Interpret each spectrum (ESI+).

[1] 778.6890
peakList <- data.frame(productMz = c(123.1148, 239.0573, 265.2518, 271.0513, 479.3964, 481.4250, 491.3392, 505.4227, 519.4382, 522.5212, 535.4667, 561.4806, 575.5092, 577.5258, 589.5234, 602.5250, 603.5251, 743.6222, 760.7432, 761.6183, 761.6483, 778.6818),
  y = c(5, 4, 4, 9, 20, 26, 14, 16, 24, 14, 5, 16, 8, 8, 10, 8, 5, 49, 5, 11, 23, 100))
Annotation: The ion is best explained as C48H92NO6+. It comes off at 585 s.
Peak formulas, by exact mass: m/z 265.2518 C18H33O+; m/z 479.3964 C29H53NO4+•; m/z 481.4250 C30H57O4+; m/z 505.4227 C32H57O4+; m/z 519.4382 C33H59O4+; m/z 522.5212 C34H68NO2+; m/z 602.5250 C39H70O4+•; m/z 603.5251 C38H69NO4+•

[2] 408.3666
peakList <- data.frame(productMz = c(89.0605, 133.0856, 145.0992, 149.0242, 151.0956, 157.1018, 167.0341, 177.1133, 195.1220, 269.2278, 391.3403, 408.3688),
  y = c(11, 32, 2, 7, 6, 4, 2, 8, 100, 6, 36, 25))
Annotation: C22H50NO5+; most likely C22H46O5 as [M+NH4]+. No structure assigned. (p = 0.97). It comes off at 156 s.
Structure candidates for C22H46O5 [M+NH4]+, most likely first: 2-[2-[2-(2-tetradecoxyethoxy)ethoxy]ethoxy]ethanol, CCCCCCCCCCCCCCOCCOCCOCCOCCO: 50%; other: 50%
Peak formulas, by exact mass: m/z 151.0956 C6H15O4+; m/z 195.1220 C8H19O5+; m/z 391.3403 C22H47O5+ (loss of NH3); m/z 408.3688 precursor

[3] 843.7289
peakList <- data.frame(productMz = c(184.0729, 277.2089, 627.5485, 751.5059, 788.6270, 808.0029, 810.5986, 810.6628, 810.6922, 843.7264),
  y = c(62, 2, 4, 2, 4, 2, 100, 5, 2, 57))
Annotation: SM 44:1;O2, C49H99N2O6P, [M+H]+; sphingomyelin by its class-specific fragments. It comes off at 545 s.
Peak formulas, by exact mass: m/z 184.0729 C5H15NO4P+; m/z 627.5485 C38H76O4P+; m/z 843.7264 precursor

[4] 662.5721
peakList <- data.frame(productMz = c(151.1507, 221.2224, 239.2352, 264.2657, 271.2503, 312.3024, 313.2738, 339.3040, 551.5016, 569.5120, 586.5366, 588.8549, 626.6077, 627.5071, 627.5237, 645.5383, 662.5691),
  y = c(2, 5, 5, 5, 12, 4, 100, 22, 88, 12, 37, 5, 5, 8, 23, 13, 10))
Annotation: Composition C41H76NO5+; not identified further. (p = 0.92). It comes off at 475 s.
Peak formulas, by exact mass: m/z 239.2352 C16H31O+; m/z 313.2738 C19H37O3+; m/z 339.3040 C25H39+; m/z 551.5016 C35H67O4+ (loss of C6H9NO); m/z 569.5120 C35H69O5+ (loss of C6H7N); m/z 586.5366 C35H72NO5+ (loss of C6H4); m/z 662.5691 precursor

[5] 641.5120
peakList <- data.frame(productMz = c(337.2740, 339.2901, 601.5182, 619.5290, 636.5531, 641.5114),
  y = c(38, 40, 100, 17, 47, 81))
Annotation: C39H70NaO5+; most likely C39H70O5 as [M+Na]+. No structure assigned. (p = 0.91). It comes off at 464 s.
Peak formulas, by exact mass: m/z 337.2740 C21H37O3+; m/z 339.2901 C21H39O3+; m/z 641.5114 precursor

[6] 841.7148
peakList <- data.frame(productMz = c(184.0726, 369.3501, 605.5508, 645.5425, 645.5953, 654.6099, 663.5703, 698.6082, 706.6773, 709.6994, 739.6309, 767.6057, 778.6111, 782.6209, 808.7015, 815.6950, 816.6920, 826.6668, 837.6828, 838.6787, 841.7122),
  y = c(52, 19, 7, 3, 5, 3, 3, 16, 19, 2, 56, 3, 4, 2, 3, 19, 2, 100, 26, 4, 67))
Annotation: SM 44:2;O2, C49H97N2O6P, [M+H]+; sphingomyelin by its class-specific fragments. It comes off at 512 s.
Peak formulas, by exact mass: m/z 184.0726 C5H15NO4P+; m/z 815.6950 C47H96N2O6P+ (loss of C2H2); m/z 841.7122 precursor

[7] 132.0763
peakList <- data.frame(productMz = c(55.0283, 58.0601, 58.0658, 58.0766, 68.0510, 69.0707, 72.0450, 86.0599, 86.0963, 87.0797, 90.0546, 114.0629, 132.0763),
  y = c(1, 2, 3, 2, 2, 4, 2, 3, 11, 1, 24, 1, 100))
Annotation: Creatine, CN(CC(=O)O)C(=N)N; C4H9N3O2, [M+H]+. No standard was run. (p = 0.91). It comes off at 21 s.
Structure candidates for C4H9N3O2 [M+H]+, most likely first: Creatine, CN(CC(=O)O)C(=N)N: 91%; other: 9%
Peak formulas, by exact mass: m/z 55.0283 C2H3N2+ (loss of C2H7NO2); m/z 58.0658 C3H8N+ (loss of CH2N2O2); m/z 72.0450 C3H6NO+ (loss of CH4N2O); m/z 90.0546 C3H8NO2+ (loss of CH2N2); m/z 132.0763 precursor

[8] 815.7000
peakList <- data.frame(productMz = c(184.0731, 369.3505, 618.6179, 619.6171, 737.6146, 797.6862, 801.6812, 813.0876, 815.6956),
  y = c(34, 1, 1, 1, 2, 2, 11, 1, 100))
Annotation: Level 3: SM 42:1;O2 | C47H95N2O6P | [M+H]+. Sum composition; the individual chains are not resolved. It comes off at 525 s.
Peak formulas, by exact mass: m/z 184.0731 C5H15NO4P+; m/z 797.6862 C47H94N2O5P+ (loss of H2O); m/z 801.6812 C46H94N2O6P+ (loss of CH2); m/z 815.6956 precursor

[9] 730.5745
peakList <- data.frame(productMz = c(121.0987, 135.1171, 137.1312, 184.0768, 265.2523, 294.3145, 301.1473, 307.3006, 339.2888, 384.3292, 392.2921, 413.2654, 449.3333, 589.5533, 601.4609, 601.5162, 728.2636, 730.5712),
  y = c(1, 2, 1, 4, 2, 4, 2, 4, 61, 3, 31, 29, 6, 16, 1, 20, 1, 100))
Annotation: Composition C41H81NO7P+; not identified further. (p = 0.99). It comes off at 472 s.
Peak formulas, by exact mass: m/z 184.0768 C12H10NO+; m/z 294.3145 C20H40N+; m/z 307.3006 C21H39O+; m/z 339.2888 C21H39O3+; m/z 413.2654 C19H42O7P+; m/z 589.5533 C39H73O3+ (loss of C2H8NO4P); m/z 601.5162 C39H69O4+ (loss of C2H12NO3P); m/z 730.5712 precursor

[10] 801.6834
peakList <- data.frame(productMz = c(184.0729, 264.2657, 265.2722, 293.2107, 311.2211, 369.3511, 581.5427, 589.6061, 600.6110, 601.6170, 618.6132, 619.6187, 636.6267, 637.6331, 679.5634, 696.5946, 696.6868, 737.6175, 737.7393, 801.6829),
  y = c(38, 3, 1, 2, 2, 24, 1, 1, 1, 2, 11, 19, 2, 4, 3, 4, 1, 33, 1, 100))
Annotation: sphingomyelin; SM 41:1;O2; C46H93N2O6P; [M+H]+. It comes off at 525 s.
Peak formulas, by exact mass: m/z 184.0729 C5H15NO4P+; m/z 293.2107 C18H29O3+; m/z 369.3511 C27H45+; m/z 619.6187 C45H79+ (loss of CH15N2O6P); m/z 636.6267 C41H82NO3+ (loss of C5H12NO3P); m/z 737.6175 C45H86O5P+ (loss of CH8N2O); m/z 801.6829 precursor

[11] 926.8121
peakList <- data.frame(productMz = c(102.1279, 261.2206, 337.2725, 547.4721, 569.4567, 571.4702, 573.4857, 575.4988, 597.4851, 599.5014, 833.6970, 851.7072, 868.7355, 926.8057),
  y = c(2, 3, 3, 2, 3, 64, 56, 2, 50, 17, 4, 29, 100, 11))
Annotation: Composition C59H108NO6+; not identified further. (p = 0.98). It comes off at 590 s.
Peak formulas, by exact mass: m/z 571.4702 C37H63O4+; m/z 573.4857 C37H65O4+; m/z 597.4851 C39H65O4+; m/z 599.5014 C39H67O4+; m/z 868.7355 C55H98NO6+ (loss of C4H10)

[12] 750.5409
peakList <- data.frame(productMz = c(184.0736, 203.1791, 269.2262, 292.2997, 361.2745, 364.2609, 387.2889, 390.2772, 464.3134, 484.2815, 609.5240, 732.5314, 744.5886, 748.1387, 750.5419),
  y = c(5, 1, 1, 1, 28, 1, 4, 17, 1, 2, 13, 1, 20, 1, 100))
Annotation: Composition C43H77NO7P+; not identified further. (p = 0.99). It comes off at 411 s.
Peak formulas, by exact mass: m/z 184.0736 C5H15NO4P+; m/z 361.2745 C23H37O3+; m/z 387.2889 C25H39O3+; m/z 484.2815 C25H43NO6P+; m/z 609.5240 C41H69O3+ (loss of C2H8NO4P); m/z 732.5314 C43H75NO6P+ (loss of H2O); m/z 750.5419 precursor

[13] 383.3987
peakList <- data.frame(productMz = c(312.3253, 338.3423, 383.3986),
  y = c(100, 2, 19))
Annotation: Composition C24H51N2O+; not identified further. (p = 0.98). It comes off at 269 s.
Peak formulas, by exact mass: m/z 312.3253 C20H42NO+ (loss of C4H9N); m/z 383.3986 precursor

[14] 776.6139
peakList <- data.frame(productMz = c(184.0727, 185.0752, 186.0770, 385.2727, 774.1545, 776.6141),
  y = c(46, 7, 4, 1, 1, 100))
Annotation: PC 35:0, C43H86NO8P, [M+H]+; phosphatidylcholine by its class-specific fragments. It comes off at 470 s.
Peak formulas, by exact mass: m/z 184.0727 C5H15NO4P+; m/z 776.6141 precursor

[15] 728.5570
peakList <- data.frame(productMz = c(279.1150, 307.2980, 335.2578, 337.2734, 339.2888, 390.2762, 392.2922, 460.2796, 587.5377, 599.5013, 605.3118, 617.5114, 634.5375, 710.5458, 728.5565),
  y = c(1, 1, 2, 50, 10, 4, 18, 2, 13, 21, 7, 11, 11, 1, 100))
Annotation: Composition C41H79NO7P+; not identified further. (p = 1.00). It comes off at 442 s.
Peak formulas, by exact mass: m/z 337.2734 C21H37O3+; m/z 339.2888 C21H39O3+; m/z 390.2762 C20H41NO4P+; m/z 460.2796 C23H43NO6P+; m/z 587.5377 C39H71O3+ (loss of C2H8NO4P); m/z 599.5013 C39H67O4+ (loss of C2H12NO3P); m/z 728.5565 precursor

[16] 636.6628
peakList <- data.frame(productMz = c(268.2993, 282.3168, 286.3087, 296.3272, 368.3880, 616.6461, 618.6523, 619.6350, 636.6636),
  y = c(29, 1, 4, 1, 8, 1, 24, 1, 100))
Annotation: Composition C42H86NO2+; not identified further. (p = 1.00). It comes off at 560 s.
Peak formulas, by exact mass: m/z 268.2993 C18H38N+; m/z 286.3087 C18H40NO+; m/z 368.3880 C24H50NO+; m/z 618.6523 C42H84NO+ (loss of H2O); m/z 636.6636 precursor

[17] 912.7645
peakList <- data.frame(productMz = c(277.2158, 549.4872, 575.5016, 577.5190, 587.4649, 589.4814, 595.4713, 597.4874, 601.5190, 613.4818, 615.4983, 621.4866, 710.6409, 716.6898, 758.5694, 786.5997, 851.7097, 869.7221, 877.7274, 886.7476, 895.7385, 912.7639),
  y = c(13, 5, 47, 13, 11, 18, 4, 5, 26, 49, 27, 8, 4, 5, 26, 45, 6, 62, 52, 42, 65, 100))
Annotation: Composition C57H102NO7+; not identified further. Class: Glycerolipids. (p = 0.93). It comes off at 556 s.
Peak formulas, by exact mass: m/z 277.2158 C18H29O2+; m/z 549.4872 C35H65O4+; m/z 575.5016 C37H67O4+; m/z 577.5190 C37H69O4+; m/z 587.4649 C37H63O5+; m/z 589.4814 C37H65O5+; m/z 595.4713 C39H63O4+; m/z 597.4874 C39H65O4+; m/z 601.5190 C39H69O4+; m/z 613.4818 C39H65O5+; m/z 615.4983 C39H67O5+; m/z 716.6898 C47H90NO3+ (loss of C10H12O4); m/z 851.7097 C55H95O6+ (loss of C2H7NO); m/z 869.7221 C55H97O7+ (loss of C2H5N); m/z 877.7274 C57H97O6+ (loss of H2O + NH3); m/z 886.7476 C55H100NO7+ (loss of C2H2); m/z 895.7385 C57H99O7+ (loss of NH3); m/z 912.7639 precursor

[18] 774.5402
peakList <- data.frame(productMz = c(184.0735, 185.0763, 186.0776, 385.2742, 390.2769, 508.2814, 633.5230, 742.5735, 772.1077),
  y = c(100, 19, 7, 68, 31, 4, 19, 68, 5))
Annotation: Composition C45H77NO7P+; not identified further. Class: Glycerophospholipids. (p = 0.99). It comes off at 407 s.
Peak formulas, by exact mass: m/z 184.0735 C5H15NO4P+; m/z 385.2742 C25H37O3+; m/z 508.2814 C27H43NO6P+; m/z 633.5230 C43H69O3+ (loss of C2H8NO4P)

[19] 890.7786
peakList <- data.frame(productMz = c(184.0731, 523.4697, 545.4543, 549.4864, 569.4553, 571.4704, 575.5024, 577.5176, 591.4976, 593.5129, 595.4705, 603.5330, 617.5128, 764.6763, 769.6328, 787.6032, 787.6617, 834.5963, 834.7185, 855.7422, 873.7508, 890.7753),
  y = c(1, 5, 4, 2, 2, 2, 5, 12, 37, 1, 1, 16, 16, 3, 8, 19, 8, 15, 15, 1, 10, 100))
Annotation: Composition C55H104NO7+; not identified further. (p = 0.99). It comes off at 579 s.
Peak formulas, by exact mass: m/z 523.4697 C33H63O4+; m/z 545.4543 C35H61O4+; m/z 549.4864 C35H65O4+; m/z 575.5024 C37H67O4+; m/z 577.5176 C37H69O4+; m/z 591.4976 C37H67O5+; m/z 603.5330 C39H71O4+; m/z 617.5128 C39H69O5+; m/z 764.6763 C47H90NO6+ (loss of C8H14O); m/z 834.7185 C51H96NO7+ (loss of C4H8); m/z 873.7508 C55H101O7+ (loss of NH3); m/z 890.7753 precursor

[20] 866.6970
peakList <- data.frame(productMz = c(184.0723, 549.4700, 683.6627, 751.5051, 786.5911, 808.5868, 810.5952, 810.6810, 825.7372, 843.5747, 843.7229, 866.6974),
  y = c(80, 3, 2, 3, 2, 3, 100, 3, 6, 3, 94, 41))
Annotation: Precursor ion composition C51H97NO7P+; no structure assigned. It comes off at 545 s.
Peak formulas, by exact mass: m/z 184.0723 C5H15NO4P+; m/z 866.6974 precursor

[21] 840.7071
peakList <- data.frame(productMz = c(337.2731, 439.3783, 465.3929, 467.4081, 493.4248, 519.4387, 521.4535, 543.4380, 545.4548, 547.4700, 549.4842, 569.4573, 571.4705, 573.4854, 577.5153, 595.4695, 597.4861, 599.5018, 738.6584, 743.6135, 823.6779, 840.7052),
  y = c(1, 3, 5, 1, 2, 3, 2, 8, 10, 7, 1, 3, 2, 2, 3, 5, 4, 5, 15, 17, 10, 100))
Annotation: Composition C53H94NO6+; not identified further. Class: Glycerolipids. (p = 0.97). It comes off at 576 s.
Peak formulas, by exact mass: m/z 337.2731 C21H37O3+; m/z 439.3783 C27H51O4+; m/z 465.3929 C29H53O4+; m/z 467.4081 C29H55O4+; m/z 493.4248 C31H57O4+; m/z 519.4387 C33H59O4+; m/z 521.4535 C33H61O4+; m/z 543.4380 C35H59O4+; m/z 545.4548 C35H61O4+; m/z 547.4700 C35H63O4+; m/z 549.4842 C35H65O4+; m/z 569.4573 C37H61O4+; m/z 571.4705 C37H63O4+; m/z 573.4854 C37H65O4+; m/z 577.5153 C37H69O4+; m/z 595.4695 C39H63O4+; m/z 597.4861 C39H65O4+; m/z 599.5018 C39H67O4+; m/z 743.6135 C47H83O6+ (loss of C6H11N); m/z 823.6779 C53H91O6+ (loss of NH3); m/z 840.7052 precursor

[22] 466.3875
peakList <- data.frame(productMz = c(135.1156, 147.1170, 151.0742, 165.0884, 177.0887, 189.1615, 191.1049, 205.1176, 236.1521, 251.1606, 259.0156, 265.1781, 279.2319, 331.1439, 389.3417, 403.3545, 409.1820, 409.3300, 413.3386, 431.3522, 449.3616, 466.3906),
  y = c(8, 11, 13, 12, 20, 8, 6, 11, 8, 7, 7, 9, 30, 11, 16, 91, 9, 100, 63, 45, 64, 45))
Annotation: Tentative composition C28H52NO4+. (p = 0.86). It comes off at 120 s.
Peak formulas, by exact mass: m/z 147.1170 C11H15+; m/z 265.1781 C16H25O3+; m/z 279.2319 C18H31O2+ (loss of C10H21NO2); m/z 389.3417 C26H45O2+ (loss of C2H7NO2); m/z 403.3545 C27H47O2+ (loss of CH5NO2); m/z 409.3300 C25H45O4+ (loss of C3H7N); m/z 413.3386 C28H45O2+ (loss of 2 H2O + NH3); m/z 431.3522 C28H47O3+ (loss of H2O + NH3); m/z 449.3616 C28H49O4+ (loss of NH3); m/z 466.3906 precursor

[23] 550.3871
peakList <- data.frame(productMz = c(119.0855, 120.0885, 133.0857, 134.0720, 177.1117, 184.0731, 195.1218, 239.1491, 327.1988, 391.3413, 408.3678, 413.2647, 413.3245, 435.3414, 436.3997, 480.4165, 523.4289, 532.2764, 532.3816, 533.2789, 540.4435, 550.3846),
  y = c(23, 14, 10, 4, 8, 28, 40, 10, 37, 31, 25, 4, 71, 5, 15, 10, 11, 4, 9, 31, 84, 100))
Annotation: [M+H]+ of LPC 20:1, C28H56NO7P (rule-based lipid annotation). Double-bond position and branching are not determined. It comes off at 157 s.
Peak formulas, by exact mass: m/z 119.0855 C9H11+; m/z 184.0731 C5H15NO4P+; m/z 413.2647 C19H42O7P+ (loss of C9H15N); m/z 550.3846 precursor

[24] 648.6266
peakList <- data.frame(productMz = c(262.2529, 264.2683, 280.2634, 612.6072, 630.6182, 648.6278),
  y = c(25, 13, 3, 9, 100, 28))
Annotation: Composition C42H82NO3+; not identified further. (p = 1.00). It comes off at 520 s.
Peak formulas, by exact mass: m/z 262.2529 C18H32N+; m/z 264.2683 C18H34N+; m/z 612.6072 C42H78NO+ (loss of 2 H2O); m/z 630.6182 C42H80NO2+ (loss of H2O); m/z 648.6278 precursor

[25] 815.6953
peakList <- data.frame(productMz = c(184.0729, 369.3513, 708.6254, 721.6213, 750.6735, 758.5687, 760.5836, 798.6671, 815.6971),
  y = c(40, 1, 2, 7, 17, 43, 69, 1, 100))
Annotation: Level 3: SM 42:1;O2 | C47H95N2O6P | [M+H]+. It comes off at 574 s.
Peak formulas, by exact mass: m/z 184.0729 C5H15NO4P+; m/z 750.6735 C43H93NO6P+ (loss of C4H3N); m/z 815.6971 precursor

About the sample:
Organism: Homo sapiens
Sample: material: plasma
Title: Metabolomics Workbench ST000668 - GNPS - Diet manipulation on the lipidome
